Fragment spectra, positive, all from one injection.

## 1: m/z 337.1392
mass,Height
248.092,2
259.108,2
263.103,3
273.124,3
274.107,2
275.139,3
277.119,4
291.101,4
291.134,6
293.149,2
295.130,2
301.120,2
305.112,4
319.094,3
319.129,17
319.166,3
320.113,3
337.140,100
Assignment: Main product ions: 319.129 C16H19N2O5+, 291.134 C15H19N2O4+, 277.119 C14H17N2O4+, 275.139 C15H19N2O3+, 273.124 C15H17N2O3+, 263.103 C13H15N2O4+. Best ion formula, uncertain: C16H21N2O6+. (p = 0.85). RT 210 s.

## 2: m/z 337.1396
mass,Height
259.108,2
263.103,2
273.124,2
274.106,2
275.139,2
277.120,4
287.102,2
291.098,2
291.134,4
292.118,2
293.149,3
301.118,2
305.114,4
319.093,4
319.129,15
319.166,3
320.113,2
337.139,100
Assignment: Best ion formula, uncertain: C16H21N2O6+. (p = 0.85). RT 223 s.

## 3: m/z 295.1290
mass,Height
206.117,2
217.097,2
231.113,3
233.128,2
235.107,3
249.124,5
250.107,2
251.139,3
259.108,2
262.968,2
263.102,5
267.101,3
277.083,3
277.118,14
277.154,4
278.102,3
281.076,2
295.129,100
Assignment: Fragment formulas: 278.102 C14H16NO5+, 277.118 C14H17N2O4+, 251.139 C13H19N2O3+, 249.124 C13H17N2O3+, 235.107 C12H15N2O3+, 231.113 C13H15N2O2+. Ion formula C14H19N2O5+; adduct and structure open. (p = 0.95). RT 231 s.

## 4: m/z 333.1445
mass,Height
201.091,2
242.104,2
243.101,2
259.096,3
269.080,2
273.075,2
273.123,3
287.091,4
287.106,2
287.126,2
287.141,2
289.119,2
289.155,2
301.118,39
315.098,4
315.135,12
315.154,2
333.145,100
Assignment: Peaks explained: 315.135 C17H19N2O4+, 301.118 C16H17N2O4+, 287.091 C16H15O5+, 273.123 C15H17N2O3+. Ion formula C17H21N2O5+; adduct and structure open. (p = 1.00). RT 211 s.

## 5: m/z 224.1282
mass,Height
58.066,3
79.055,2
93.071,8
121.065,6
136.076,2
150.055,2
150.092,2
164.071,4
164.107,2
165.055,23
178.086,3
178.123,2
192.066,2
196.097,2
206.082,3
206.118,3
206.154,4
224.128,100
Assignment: Peaks explained: 165.055 C9H9O3+, 121.065 C8H9O+, 93.071 C7H9+. Ion formula C12H18NO3+; adduct and structure open. (p = 0.98). RT 230 s.

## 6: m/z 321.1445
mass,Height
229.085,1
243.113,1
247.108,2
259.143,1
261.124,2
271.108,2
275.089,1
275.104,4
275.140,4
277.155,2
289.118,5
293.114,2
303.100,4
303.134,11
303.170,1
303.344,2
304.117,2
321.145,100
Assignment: Ion formula C16H21N2O5+; adduct and structure open. (p = 0.95). RT 224 s.
Ranked candidates for C16H20N2O5 [M+H]+: COC1=C(C)C(=O)C2=C(C1=O)C(CO)C1(OC)C3C(CN21)N3C 6% | CCOC1=C(C)C(=O)C2=C(C1=O)C(CO)C1(OC)C3NC3CN21 6% | COC(=O)C1=C(C(=O)OC)C23CCCCN2C(=O)C12CCCN23 4% | something else 84%

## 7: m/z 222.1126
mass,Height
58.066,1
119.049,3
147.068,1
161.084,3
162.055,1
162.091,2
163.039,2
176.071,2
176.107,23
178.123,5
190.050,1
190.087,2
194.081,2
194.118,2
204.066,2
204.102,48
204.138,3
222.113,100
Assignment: Main product ions: 204.102 C12H14NO2+, 190.087 C11H12NO2+, 178.123 C11H16NO+, 176.107 C11H14NO+, 163.039 C9H7O3+, 119.049 C8H7O+. Ion formula C12H16NO3+; adduct and structure open. (p = 1.00). RT 202 s.

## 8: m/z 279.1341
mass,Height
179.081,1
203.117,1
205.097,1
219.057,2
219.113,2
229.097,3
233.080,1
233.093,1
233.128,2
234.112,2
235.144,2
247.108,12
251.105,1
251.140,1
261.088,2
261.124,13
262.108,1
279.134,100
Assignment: Best ion formula, uncertain: C14H19N2O4+. (p = 0.90). RT 219 s.

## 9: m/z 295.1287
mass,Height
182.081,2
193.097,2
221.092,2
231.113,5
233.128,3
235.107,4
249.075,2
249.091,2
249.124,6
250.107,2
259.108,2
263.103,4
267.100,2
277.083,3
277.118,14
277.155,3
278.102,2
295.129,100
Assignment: Ion formula C14H19N2O5+; adduct and structure open. (p = 1.00). RT 209 s.

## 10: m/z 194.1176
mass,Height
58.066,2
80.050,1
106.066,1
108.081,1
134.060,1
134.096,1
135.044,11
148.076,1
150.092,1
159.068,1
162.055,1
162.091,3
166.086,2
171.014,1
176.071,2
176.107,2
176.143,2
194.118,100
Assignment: Fragments: 162.091 C10H12NO+, 135.044 C8H7O2+, 58.066 C3H8N+. Ion formula C11H16NO2+; adduct and structure open. (p = 0.97). RT 209 s.

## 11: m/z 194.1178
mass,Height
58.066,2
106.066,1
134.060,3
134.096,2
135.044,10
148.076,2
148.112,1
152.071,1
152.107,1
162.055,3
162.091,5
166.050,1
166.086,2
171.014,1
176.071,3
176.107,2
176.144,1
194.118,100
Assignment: Ion formula C11H16NO2+; adduct and structure open. (p = 1.00). RT 223 s.

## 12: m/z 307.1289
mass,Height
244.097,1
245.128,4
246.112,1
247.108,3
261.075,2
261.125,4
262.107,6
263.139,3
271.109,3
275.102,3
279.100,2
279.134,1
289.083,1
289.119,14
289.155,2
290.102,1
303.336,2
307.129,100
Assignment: Main product ions: 289.119 C15H17N2O4+, 263.139 C14H19N2O3+, 262.107 C14H16NO4+, 261.125 C14H17N2O3+, 247.108 C13H15N2O3+, 245.128 C14H17N2O2+. Ion formula C15H19N2O5+; adduct and structure open. (p = 1.00). RT 204 s.

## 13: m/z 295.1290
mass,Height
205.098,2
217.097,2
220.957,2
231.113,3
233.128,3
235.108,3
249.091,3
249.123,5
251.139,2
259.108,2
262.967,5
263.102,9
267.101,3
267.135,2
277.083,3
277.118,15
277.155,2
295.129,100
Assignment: Ion formula C14H19N2O5+; adduct and structure open. (p = 0.95). RT 224 s.

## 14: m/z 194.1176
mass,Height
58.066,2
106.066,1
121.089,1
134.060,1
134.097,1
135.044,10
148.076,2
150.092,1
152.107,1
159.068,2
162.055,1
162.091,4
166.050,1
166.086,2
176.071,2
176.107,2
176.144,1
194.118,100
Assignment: Main product ions: 162.091 C10H12NO+, 135.044 C8H7O2+. Ion formula C11H16NO2+; adduct and structure open. (p = 0.96). RT 217 s.

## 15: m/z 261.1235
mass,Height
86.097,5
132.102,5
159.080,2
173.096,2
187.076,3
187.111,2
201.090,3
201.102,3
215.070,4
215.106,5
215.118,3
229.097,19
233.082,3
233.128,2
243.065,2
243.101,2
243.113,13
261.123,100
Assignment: Ion formula C14H17N2O3+; adduct and structure open. (p = 0.99). RT 227 s.

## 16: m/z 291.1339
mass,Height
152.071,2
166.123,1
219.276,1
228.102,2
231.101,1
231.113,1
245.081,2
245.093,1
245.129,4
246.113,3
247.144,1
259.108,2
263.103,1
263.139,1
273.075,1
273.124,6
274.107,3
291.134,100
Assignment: Ion formula C15H19N2O4+; adduct and structure open. (p = 0.98). RT 227 s.

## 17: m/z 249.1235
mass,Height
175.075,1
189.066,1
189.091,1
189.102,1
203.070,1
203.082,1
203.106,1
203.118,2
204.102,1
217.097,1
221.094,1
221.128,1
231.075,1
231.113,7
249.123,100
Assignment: Ion formula C13H17N2O3+; adduct and structure open. (p = 0.99). RT 216 s.

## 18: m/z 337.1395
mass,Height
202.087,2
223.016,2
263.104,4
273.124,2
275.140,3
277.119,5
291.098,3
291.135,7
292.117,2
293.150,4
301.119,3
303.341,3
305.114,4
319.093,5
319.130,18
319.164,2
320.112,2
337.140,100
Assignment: Best ion formula, uncertain: C16H21N2O6+. (p = 0.85). RT 216 s.

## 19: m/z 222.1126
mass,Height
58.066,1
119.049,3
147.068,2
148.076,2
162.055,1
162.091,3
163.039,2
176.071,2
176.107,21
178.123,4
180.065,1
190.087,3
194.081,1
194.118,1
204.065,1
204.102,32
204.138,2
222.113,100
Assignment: Ion formula C12H16NO3+; adduct and structure open. (p = 1.00). RT 216 s.

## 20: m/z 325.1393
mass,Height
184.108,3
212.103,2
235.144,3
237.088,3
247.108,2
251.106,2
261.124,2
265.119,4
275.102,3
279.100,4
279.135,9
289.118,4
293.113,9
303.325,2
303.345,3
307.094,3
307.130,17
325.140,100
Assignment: Main product ions: 307.130 C15H19N2O5+, 293.113 C14H17N2O5+, 289.118 C15H17N2O4+, 279.135 C14H19N2O4+, 275.102 C14H15N2O4+, 265.119 C13H17N2O4+. Ion formula C15H21N2O6+; adduct and structure open. (p = 0.98). RT 205 s.

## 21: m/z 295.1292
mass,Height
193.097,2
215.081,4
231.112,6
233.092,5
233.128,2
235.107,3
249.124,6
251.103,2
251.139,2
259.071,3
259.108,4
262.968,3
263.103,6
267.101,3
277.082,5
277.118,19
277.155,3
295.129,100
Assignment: Ion formula C14H19N2O5+; adduct and structure open. (p = 1.00). RT 218 s.

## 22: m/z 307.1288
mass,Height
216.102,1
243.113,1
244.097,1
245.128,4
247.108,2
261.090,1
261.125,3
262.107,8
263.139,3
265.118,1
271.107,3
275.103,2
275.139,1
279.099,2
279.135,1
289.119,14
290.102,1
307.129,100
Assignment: Ion formula C15H19N2O5+; adduct and structure open. (p = 1.00). RT 210 s.

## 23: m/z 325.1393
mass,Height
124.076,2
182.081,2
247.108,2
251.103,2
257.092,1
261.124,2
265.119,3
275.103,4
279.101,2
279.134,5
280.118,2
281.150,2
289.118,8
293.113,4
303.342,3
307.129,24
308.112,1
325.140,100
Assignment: Main product ions: 307.129 C15H19N2O5+, 293.113 C14H17N2O5+, 289.118 C15H17N2O4+, 279.134 C14H19N2O4+. C15H21N2O6+; most likely C15H20N2O6 as [M+H]+. No structure assigned. (p = 0.72). RT 218 s.

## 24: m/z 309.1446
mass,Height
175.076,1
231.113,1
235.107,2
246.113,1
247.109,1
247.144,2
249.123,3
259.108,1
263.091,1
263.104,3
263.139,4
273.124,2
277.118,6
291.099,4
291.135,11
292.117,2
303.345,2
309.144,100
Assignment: Ion formula C15H21N2O5+; adduct and structure open. (p = 0.99). RT 223 s.

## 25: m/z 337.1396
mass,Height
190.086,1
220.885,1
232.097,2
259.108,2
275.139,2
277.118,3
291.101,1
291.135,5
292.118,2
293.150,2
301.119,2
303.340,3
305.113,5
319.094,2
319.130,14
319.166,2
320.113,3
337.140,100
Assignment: Best ion formula, uncertain: C16H21N2O6+. (p = 0.81). RT 230 s.

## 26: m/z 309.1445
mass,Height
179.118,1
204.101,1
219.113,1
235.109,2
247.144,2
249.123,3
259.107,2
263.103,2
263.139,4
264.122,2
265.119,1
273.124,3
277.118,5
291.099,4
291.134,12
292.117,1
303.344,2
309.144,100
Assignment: Ion formula C15H21N2O5+; adduct and structure open. (p = 0.99). RT 229 s.

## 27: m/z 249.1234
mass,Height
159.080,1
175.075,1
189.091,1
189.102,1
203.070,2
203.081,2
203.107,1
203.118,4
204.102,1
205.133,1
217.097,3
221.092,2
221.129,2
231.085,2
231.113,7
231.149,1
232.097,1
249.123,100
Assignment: Ion formula C13H17N2O3+; adduct and structure open. (p = 0.99). RT 202 s.

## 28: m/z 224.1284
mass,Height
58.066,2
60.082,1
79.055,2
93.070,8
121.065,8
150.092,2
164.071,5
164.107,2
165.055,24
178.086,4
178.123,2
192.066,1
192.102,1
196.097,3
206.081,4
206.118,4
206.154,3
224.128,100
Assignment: Ion formula C12H18NO3+; adduct and structure open. (p = 1.00). RT 224 s.

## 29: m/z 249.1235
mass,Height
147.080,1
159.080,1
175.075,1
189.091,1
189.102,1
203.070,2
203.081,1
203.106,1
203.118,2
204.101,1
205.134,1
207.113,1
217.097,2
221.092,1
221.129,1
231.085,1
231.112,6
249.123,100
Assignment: Ion formula C13H17N2O3+; adduct and structure open. (p = 0.99). RT 209 s.

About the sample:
Listed for the study as a whole: Synechococcus, environmental samples
Mass spectrometer: Orbitrap QExactive HF
Study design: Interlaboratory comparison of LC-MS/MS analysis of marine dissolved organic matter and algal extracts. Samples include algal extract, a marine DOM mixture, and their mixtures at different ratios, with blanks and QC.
Preparation in this study: Solid-phase extracted DOM and algal extracts, reversed-phase LC, Orbitrap Q Exactive HF, positive mode MS2.
Sample metadata: material: mixture of algal extract and marine DOM
Project: DOM Interlab-LCMS 2021 - lab15
